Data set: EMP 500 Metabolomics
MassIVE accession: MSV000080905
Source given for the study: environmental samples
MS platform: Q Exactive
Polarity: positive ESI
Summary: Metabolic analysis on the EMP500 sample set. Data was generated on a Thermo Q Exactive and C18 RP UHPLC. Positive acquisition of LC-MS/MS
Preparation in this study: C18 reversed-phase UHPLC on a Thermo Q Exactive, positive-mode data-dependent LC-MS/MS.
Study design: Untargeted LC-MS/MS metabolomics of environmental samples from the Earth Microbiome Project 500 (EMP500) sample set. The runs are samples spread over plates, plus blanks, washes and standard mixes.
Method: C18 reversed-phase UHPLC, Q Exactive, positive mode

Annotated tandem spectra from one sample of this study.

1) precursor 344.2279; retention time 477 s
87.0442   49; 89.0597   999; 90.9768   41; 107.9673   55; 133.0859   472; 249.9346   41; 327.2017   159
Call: heptaethylene glycol, OCCOCCOCCOCCOCCOCCOCCO; C14H30O8, [M+NH4]+. No standard was run. Estimated probability 0.94.
Structure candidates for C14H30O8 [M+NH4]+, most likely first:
- heptaethylene glycol, OCCOCCOCCOCCOCCOCCOCCO, p=0.94
- other, p=0.06
Peak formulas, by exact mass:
- 87.0442 C4H7O2+
- 89.0597 C4H9O2+
- 133.0859 C6H13O3+
- 327.2017 C14H31O8+ loss of NH3

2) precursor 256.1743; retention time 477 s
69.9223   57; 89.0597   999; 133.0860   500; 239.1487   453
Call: pentaethylene glycol, OCCOCCOCCOCCOCCO; C10H22O6, [M+NH4]+. No standard was run. Estimated probability 0.91.
Structure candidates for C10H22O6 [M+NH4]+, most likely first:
- pentaethylene glycol, OCCOCCOCCOCCOCCO, p=0.91
- other, p=0.09
Peak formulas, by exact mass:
- 89.0597 C4H9O2+
- 133.0860 C6H13O3+
- 239.1487 C10H23O6+ loss of NH3

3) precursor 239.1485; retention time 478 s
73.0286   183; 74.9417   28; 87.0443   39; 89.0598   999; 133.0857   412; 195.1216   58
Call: The ion is C10H23O6+. Class: Organooxygen compounds. Estimated probability 1.00.
Peak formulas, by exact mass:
- 73.0286 C3H5O2+
- 89.0598 C4H9O2+
- 133.0857 C6H13O3+
- 195.1216 C8H19O5+ loss of C2H4O

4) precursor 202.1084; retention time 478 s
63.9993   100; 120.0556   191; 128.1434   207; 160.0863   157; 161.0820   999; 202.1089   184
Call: The ion is C10H12N5+. Estimated probability 0.91.
Peak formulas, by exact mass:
- 120.0556 C6H6N3+ loss of C4H6N2
- 160.0863 C9H10N3+ loss of CH2N2
- 161.0820 C8H9N4+ loss of C2H3N
- 202.1089 precursor

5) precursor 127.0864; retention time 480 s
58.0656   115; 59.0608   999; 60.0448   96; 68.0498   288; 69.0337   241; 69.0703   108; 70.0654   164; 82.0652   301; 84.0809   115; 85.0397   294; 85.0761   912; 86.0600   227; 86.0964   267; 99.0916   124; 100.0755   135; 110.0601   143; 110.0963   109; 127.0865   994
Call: Likely formula C6H10N2O ([M+H]+, ion C6H11N2O+). Estimated probability 0.85.
Structure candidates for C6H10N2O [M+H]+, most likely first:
- 2,4-dimethyl-4,5-dihydro-1H-pyrimidin-6-one, CC1=NC(C)CC(=O)N1, p=0.09
- 2,5-dimethyl-4,5-dihydro-1H-pyrimidin-6-one, CC1=NCC(C)C(=O)N1, p=0.06
- other, p=0.85
Peak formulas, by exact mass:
- 58.0656 C3H8N+ loss of C3H3NO
- 59.0608 C2H7N2+ loss of C4H4O
- 60.0448 C2H6NO+ loss of C4H5N
- 68.0498 C4H6N+ loss of C2H5NO
- 69.0337 C4H5O+ loss of C2H6N2
- 69.0703 C5H9+ loss of CH2N2O
- 70.0654 C4H8N+ loss of C2H3NO
- 82.0652 C5H8N+ loss of CH3NO
- 84.0809 C5H10N+ loss of HNCO
- 85.0397 C3H5N2O+ loss of C3H6
- 85.0761 C4H9N2+ loss of C2H2O
- 86.0600 C4H8NO+ loss of C2H3N
- 99.0916 C5H11N2+ loss of CO
- 100.0755 C5H10NO+ loss of HCN
- 110.0601 C6H8NO+ loss of NH3
- 127.0865 precursor

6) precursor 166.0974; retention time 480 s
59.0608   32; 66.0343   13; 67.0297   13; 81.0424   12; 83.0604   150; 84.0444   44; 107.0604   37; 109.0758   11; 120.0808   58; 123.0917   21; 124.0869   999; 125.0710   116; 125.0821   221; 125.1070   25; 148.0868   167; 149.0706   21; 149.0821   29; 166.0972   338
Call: The ion is C8H12N3O+. Estimated probability 0.99.
Peak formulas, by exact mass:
- 83.0604 C4H7N2+ loss of C4H5NO
- 84.0444 C4H6NO+ loss of C4H6N2
- 124.0869 C6H10N3+ loss of C2H2O
- 125.0710 C6H9N2O+ loss of C2H3N
- 148.0868 C8H10N3+ loss of H2O
- 166.0972 precursor

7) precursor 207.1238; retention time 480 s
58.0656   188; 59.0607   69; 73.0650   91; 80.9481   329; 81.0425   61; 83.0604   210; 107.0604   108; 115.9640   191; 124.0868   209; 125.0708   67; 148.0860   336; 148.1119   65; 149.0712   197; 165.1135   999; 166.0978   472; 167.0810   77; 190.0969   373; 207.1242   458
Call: The ion is C10H15N4O+. Estimated probability 1.00.
Peak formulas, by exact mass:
- 58.0656 C3H8N+
- 59.0607 C2H7N2+
- 73.0650 C4H9O+
- 83.0604 C4H7N2+
- 107.0604 C6H7N2+
- 124.0868 C6H10N3+ loss of C4H5NO
- 125.0708 C6H9N2O+ loss of C4H6N2
- 148.0860 C8H10N3+ loss of C2H5NO
- 149.0712 C8H9N2O+ loss of C2H6N2
- 165.1135 C8H13N4+ loss of C2H2O
- 166.0978 C8H12N3O+ loss of C2H3N
- 190.0969 C10H12N3O+ loss of NH3
- 207.1242 precursor

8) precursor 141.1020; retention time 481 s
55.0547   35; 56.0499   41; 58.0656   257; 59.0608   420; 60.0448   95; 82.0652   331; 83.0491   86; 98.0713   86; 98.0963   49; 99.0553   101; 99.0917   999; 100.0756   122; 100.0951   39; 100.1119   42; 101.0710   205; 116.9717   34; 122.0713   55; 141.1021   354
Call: The ion is C7H13N2O+. Estimated probability 1.00.
Peak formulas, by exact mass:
- 56.0499 C3H6N+ loss of C4H7NO
- 58.0656 C3H8N+ loss of C4H5NO
- 59.0608 C2H7N2+ loss of C5H6O
- 60.0448 C2H6NO+ loss of C5H7N
- 82.0652 C5H8N+ loss of C2H5NO
- 83.0491 C5H7O+ loss of C2H6N2
- 98.0963 C6H12N+ loss of HNCO
- 99.0553 C4H7N2O+ loss of C3H6
- 99.0917 C5H11N2+ loss of C2H2O
- 100.0756 C5H10NO+ loss of C2H3N
- 101.0710 C4H9N2O+ loss of C3H4
- 141.1021 precursor

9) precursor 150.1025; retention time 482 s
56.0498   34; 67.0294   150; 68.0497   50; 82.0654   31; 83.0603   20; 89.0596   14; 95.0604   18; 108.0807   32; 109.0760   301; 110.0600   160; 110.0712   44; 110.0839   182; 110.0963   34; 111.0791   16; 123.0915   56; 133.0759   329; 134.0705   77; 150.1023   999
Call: The ion is C8H12N3+. Estimated probability 1.00.
Peak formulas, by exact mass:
- 56.0498 C3H6N+ loss of C5H6N2
- 67.0294 C3H3N2+ loss of C5H9N
- 68.0497 C4H6N+ loss of C4H6N2
- 82.0654 C5H8N+ loss of C3H4N2
- 83.0603 C4H7N2+ loss of C4H5N
- 95.0604 C5H7N2+ loss of C3H5N
- 108.0807 C7H10N+ loss of CH2N2
- 109.0760 C6H9N2+ loss of C2H3N
- 110.0712 C5H8N3+ loss of C3H4
- 110.0963 C7H12N+ loss of CN2
- 123.0915 C7H11N2+ loss of HCN
- 133.0759 C8H9N2+ loss of NH3
- 134.0705 C7H8N3+ loss of CH4
- 150.1023 precursor

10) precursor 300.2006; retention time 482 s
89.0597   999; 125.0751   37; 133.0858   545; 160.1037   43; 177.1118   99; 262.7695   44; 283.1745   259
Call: Hexaethylene glycol, OCCOCCOCCOCCOCCOCCO; C12H26O7, [M+NH4]+. No standard was run. Estimated probability 0.93.
Structure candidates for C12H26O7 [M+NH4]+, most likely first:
- Hexaethylene glycol, OCCOCCOCCOCCOCCOCCO, p=0.93
- other, p=0.07
Peak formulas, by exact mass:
- 89.0597 C4H9O2+
- 133.0858 C6H13O3+
- 283.1745 C12H27O7+ loss of NH3

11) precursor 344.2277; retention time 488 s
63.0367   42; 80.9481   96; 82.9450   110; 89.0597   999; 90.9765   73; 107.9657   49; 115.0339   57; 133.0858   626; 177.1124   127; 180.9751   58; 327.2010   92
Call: heptaethylene glycol, OCCOCCOCCOCCOCCOCCOCCO; C14H30O8, [M+NH4]+. No standard was run. Estimated probability 0.93.
Structure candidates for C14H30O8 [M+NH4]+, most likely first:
- heptaethylene glycol, OCCOCCOCCOCCOCCOCCOCCO, p=0.93
- other, p=0.07
Peak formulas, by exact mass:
- 89.0597 C4H9O2+
- 133.0858 C6H13O3+
- 177.1124 C8H17O4+
- 327.2010 C14H31O8+ loss of NH3

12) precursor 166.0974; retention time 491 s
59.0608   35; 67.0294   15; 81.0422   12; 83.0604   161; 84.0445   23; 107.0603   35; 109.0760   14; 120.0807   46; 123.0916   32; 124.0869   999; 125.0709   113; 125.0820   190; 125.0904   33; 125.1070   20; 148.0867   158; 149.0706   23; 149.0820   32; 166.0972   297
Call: Likely formula C8H11N3O ([M+H]+, ion C8H12N3O+). Estimated probability 0.89.
Structure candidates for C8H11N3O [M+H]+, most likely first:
- N-(2,5-dimethylpyrimidin-4-yl)acetamide, CC(=O)Nc1nc(C)ncc1C (in silico), p=0.09
- CC(=O)Nc1cnc(C)nc1C (in silico), p=0.04
- CC(=O)Nc1nc(C)cnc1C (in silico), p=0.04
- other, p=0.83
Peak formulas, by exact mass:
- 83.0604 C4H7N2+ loss of C4H5NO
- 124.0869 C6H10N3+ loss of C2H2O
- 125.0709 C6H9N2O+ loss of C2H3N
- 148.0867 C8H10N3+ loss of H2O
- 166.0972 precursor

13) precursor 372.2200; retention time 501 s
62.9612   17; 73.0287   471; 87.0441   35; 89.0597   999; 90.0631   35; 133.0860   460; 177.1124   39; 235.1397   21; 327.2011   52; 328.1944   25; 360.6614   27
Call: Likely formula C15H30O9 ([M+NH4]+, ion C15H34NO9+). Class: Carboxylic acids and derivatives. Estimated probability 0.98.
Structure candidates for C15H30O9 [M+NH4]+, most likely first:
- O=COCCOCCOCCOCCOCCOCCOCCO (in silico), p=0.22
- O=C(O)CCOCCOCCOCCOCCOCCOCCO, p=0.05
- other, p=0.73
Peak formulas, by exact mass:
- 73.0287 C3H5O2+
- 89.0597 C4H9O2+
- 133.0860 C6H13O3+
- 327.2011 C14H31O8+ loss of CH3NO

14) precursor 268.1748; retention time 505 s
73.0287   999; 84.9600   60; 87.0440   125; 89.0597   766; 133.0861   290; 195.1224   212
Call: The ion is C11H26NO6+. Estimated probability 1.00.
Peak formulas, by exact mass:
- 73.0287 C3H5O2+
- 87.0440 C4H7O2+
- 89.0597 C4H9O2+
- 133.0861 C6H13O3+
- 195.1224 C8H19O5+ loss of C3H7NO

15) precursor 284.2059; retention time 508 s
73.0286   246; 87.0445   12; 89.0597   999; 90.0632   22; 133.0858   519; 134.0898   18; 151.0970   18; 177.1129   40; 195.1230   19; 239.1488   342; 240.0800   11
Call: Likely formula C12H26O6 ([M+NH4]+, ion C12H30NO6+). Estimated probability 0.92.
Structure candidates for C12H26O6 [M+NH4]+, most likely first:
- 3,6,9,12,15-Pentaoxaheptadecan-1-ol, CCOCCOCCOCCOCCOCCO, p=0.33
- other, p=0.67
Peak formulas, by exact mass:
- 73.0286 C3H5O2+
- 89.0597 C4H9O2+
- 133.0858 C6H13O3+
- 239.1488 C10H23O6+ loss of C2H7N

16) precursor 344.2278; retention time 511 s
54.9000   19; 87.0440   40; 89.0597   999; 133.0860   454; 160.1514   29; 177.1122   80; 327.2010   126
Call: heptaethylene glycol, OCCOCCOCCOCCOCCOCCOCCO; C14H30O8, [M+NH4]+. No standard was run. Estimated probability 0.96.
Structure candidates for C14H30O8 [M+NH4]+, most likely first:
- heptaethylene glycol, OCCOCCOCCOCCOCCOCCOCCO, p=0.96
- other, p=0.04
Peak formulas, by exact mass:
- 87.0440 C4H7O2+
- 89.0597 C4H9O2+
- 133.0860 C6H13O3+
- 177.1122 C8H17O4+
- 327.2010 C14H31O8+ loss of NH3

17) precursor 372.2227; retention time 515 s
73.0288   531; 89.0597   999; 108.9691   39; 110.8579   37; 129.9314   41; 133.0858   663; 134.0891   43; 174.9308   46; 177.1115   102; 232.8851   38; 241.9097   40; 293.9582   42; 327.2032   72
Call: Likely formula C15H30O9 ([M+NH4]+, ion C15H34NO9+). Estimated probability 0.97.
Structure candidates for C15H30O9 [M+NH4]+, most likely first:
- O=COCCOCCOCCOCCOCCOCCOCCO (in silico), p=0.22
- O=C(O)CCOCCOCCOCCOCCOCCOCCO, p=0.05
- other, p=0.73
Peak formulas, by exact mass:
- 73.0288 C3H5O2+
- 89.0597 C4H9O2+
- 133.0858 C6H13O3+
- 177.1115 C8H17O4+
- 327.2032 C14H31O8+ loss of CH3NO

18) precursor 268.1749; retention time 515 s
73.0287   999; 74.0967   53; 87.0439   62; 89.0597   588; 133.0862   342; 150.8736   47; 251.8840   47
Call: The ion is C11H26NO6+. Estimated probability 1.00.
Peak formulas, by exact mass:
- 73.0287 C3H5O2+
- 87.0439 C4H7O2+
- 89.0597 C4H9O2+
- 133.0862 C6H13O3+

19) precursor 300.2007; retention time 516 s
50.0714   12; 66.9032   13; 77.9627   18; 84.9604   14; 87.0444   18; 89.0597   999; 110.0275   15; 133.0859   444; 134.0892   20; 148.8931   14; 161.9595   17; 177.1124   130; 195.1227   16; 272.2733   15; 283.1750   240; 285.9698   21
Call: Hexaethylene glycol, OCCOCCOCCOCCOCCOCCO; C12H26O7, [M+NH4]+. No standard was run. Estimated probability 0.94.
Structure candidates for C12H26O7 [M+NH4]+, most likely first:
- Hexaethylene glycol, OCCOCCOCCOCCOCCOCCO, p=0.94
- other, p=0.06
Peak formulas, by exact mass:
- 89.0597 C4H9O2+
- 133.0859 C6H13O3+
- 283.1750 C12H27O7+ loss of NH3

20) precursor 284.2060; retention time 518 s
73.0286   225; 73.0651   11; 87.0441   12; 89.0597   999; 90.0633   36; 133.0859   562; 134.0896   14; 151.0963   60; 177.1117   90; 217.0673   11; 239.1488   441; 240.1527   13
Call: Likely formula C12H26O6 ([M+NH4]+, ion C12H30NO6+). Estimated probability 0.92.
Structure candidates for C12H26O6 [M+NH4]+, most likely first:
- 3,6,9,12,15-Pentaoxaheptadecan-1-ol, CCOCCOCCOCCOCCOCCO, p=0.34
- other, p=0.66
Peak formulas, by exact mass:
- 73.0286 C3H5O2+
- 89.0597 C4H9O2+
- 133.0859 C6H13O3+
- 151.0963 C6H15O4+
- 239.1488 C10H23O6+ loss of C2H7N

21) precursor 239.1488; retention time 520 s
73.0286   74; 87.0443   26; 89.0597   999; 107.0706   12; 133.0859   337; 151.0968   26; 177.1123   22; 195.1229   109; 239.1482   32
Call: The ion is C10H23O6+. Class: Organooxygen compounds. May be an in-source fragment. Estimated probability 1.00.
Peak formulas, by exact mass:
- 73.0286 C3H5O2+
- 89.0597 C4H9O2+
- 133.0859 C6H13O3+
- 195.1229 C8H19O5+ loss of C2H4O
- 239.1482 precursor

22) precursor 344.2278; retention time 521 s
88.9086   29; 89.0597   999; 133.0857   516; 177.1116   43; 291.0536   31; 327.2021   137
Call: heptaethylene glycol, OCCOCCOCCOCCOCCOCCOCCO; C14H30O8, [M+NH4]+. No standard was run. Estimated probability 0.95.
Structure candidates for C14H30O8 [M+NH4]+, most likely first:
- heptaethylene glycol, OCCOCCOCCOCCOCCOCCOCCO, p=0.95
- other, p=0.05
Peak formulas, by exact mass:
- 89.0597 C4H9O2+
- 133.0857 C6H13O3+
- 177.1116 C8H17O4+
- 327.2021 C14H31O8+ loss of NH3

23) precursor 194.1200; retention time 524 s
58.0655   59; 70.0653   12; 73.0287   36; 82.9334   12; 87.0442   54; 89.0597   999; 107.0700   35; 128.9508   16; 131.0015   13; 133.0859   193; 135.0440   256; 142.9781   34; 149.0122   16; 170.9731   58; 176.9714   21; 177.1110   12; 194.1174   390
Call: The ion is C11H16NO2+. Estimated probability 0.92.
Peak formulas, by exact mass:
- 58.0655 C3H8N+
- 87.0442 C4H7O2+
- 135.0440 C8H7O2+ loss of C3H9N
- 194.1174 precursor

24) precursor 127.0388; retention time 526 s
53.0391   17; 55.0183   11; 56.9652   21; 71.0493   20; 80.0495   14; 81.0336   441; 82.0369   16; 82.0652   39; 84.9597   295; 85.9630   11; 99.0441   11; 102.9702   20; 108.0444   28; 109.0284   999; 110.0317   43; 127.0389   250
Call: The ion is C6H7O3+. Estimated probability 1.00.
Peak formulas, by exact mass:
- 81.0336 C5H5O+ loss of CH2O2
- 109.0284 C6H5O2+ loss of H2O
- 127.0389 precursor

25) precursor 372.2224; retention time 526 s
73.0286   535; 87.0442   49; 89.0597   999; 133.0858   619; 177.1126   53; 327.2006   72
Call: Likely formula C15H30O9 ([M+NH4]+, ion C15H34NO9+). Class: Carboxylic acids and derivatives. Estimated probability 0.99.
Structure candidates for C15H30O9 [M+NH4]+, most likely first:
- O=COCCOCCOCCOCCOCCOCCOCCO (in silico), p=0.22
- O=C(O)CCOCCOCCOCCOCCOCCOCCO, p=0.05
- other, p=0.73
Peak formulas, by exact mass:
- 73.0286 C3H5O2+
- 87.0442 C4H7O2+
- 89.0597 C4H9O2+
- 133.0858 C6H13O3+
- 177.1126 C8H17O4+
- 327.2006 C14H31O8+ loss of CH3NO

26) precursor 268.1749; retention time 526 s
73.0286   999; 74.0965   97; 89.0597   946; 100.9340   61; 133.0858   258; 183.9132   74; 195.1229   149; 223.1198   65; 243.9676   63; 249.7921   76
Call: Likely formula C11H22O6 ([M+NH4]+, ion C11H26NO6+). Estimated probability 0.97.
Structure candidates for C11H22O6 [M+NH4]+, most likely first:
- CCOCCOCCOCCOCCOC=O (in silico), p=0.10
- 3-[2-[2-[2-(2-hydroxyethoxy)ethoxy]ethoxy]ethoxy]propanal, O=CCCOCCOCCOCCOCCO, p=0.09
- 2-[2-[2-[2-(oxiran-2-ylmethoxy)ethoxy]ethoxy]ethoxy]ethanol, OCCOCCOCCOCCOCC1CO1, p=0.04
- other, p=0.77
Peak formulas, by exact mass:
- 73.0286 C3H5O2+
- 89.0597 C4H9O2+
- 133.0858 C6H13O3+
- 195.1229 C8H19O5+ loss of C3H7NO

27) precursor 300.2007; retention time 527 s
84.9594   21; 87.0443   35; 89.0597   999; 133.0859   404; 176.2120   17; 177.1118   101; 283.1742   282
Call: Hexaethylene glycol, OCCOCCOCCOCCOCCOCCO; C12H26O7, [M+NH4]+. No standard was run. Class: Organooxygen compounds. Estimated probability 0.94.
Structure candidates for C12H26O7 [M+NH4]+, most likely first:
- Hexaethylene glycol, OCCOCCOCCOCCOCCOCCO, p=0.94
- other, p=0.06
Peak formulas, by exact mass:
- 89.0597 C4H9O2+
- 133.0859 C6H13O3+
- 283.1742 C12H27O7+ loss of NH3

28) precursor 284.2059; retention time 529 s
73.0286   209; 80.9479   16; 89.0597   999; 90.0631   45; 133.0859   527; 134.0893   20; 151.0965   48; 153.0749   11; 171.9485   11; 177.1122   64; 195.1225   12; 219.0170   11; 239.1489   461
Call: Likely formula C12H26O6 ([M+NH4]+, ion C12H30NO6+). Estimated probability 0.92.
Structure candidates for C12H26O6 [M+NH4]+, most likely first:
- 3,6,9,12,15-Pentaoxaheptadecan-1-ol, CCOCCOCCOCCOCCOCCO, p=0.34
- other, p=0.66
Peak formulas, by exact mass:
- 73.0286 C3H5O2+
- 89.0597 C4H9O2+
- 133.0859 C6H13O3+
- 151.0965 C6H15O4+
- 239.1489 C10H23O6+ loss of C2H7N

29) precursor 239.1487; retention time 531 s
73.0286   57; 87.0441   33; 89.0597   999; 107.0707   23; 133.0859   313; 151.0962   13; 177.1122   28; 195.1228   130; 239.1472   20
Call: The ion is C10H23O6+. May be an in-source fragment. Estimated probability 1.00.
Peak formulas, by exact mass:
- 73.0286 C3H5O2+
- 89.0597 C4H9O2+
- 133.0859 C6H13O3+
- 195.1228 C8H19O5+ loss of C2H4O
- 239.1472 precursor
